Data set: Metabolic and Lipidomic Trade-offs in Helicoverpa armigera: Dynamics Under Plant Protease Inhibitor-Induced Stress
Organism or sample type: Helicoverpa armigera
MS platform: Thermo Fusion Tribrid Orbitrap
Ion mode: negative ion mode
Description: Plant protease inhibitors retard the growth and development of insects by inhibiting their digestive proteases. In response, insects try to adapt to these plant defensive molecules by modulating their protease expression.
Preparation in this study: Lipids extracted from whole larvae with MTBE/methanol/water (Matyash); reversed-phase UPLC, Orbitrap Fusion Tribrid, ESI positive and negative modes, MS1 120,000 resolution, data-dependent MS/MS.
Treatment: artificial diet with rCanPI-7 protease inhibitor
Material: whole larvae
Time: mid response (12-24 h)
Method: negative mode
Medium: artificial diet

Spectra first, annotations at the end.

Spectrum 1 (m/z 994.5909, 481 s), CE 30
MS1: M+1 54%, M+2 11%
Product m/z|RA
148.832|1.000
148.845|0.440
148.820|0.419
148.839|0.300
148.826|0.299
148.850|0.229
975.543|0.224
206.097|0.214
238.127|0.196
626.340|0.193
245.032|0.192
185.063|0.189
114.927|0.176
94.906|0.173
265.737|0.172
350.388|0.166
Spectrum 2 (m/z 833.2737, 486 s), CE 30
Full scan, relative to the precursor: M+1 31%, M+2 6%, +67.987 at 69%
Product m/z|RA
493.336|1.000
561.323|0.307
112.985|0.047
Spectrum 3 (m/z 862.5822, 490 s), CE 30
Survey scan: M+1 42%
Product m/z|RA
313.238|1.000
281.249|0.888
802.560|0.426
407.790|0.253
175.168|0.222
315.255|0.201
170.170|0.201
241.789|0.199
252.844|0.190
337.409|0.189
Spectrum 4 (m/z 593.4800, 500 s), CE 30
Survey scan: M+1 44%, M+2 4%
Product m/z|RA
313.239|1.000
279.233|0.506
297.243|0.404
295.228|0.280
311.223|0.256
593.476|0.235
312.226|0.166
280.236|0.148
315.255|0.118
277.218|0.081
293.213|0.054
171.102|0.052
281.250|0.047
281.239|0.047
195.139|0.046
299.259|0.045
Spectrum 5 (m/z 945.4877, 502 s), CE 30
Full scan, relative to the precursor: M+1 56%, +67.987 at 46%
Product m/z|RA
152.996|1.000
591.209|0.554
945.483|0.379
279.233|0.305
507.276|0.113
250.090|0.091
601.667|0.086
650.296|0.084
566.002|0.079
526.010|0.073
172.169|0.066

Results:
1 (994.5909): Unknown.
2 (833.2737): No confident match or formula.
3 (862.5822): Likely formula C44H84NO10P ([M+HCOO]-, ion C45H85NO12P-).
Peak formulas, by exact mass: 281.249: C18H33O2- | 313.238: C18H33O4- | 315.255: C18H35O4- | 802.560: C43H81NO10P- loss of C2H4O2
4 (593.4800): Ion formula C36H65O6-; adduct and structure open.
Peak formulas, by exact mass: 171.102: C9H15O3- | 195.139: C12H19O2- | 277.218: C18H29O2- | 279.233: C18H31O2- | 281.250: C18H33O2- | 293.213: C18H29O3- | 295.228: C18H31O3- | 297.243: C18H33O3- | 299.259: C18H35O3- | 311.223: C18H31O4- | 313.239: C18H33O4- | 315.255: C18H35O4- | 593.476: precursor
5 (945.4877): [M+Na-2H]- of C45H82O15P2: DLCL 36:4, CCCCCC=CC=CCCCCCCCCC(=O)OCC(O)COP(=O)(O)OCC(O)COP(=O)(O)OCC(O)COC(=O)CCCCCCCCC=CC=CCCCCC, or an isomer much like it. This ion alone may not settle the call.
Peak formulas, by exact mass: 279.233: C18H31O2- | 945.483: precursor
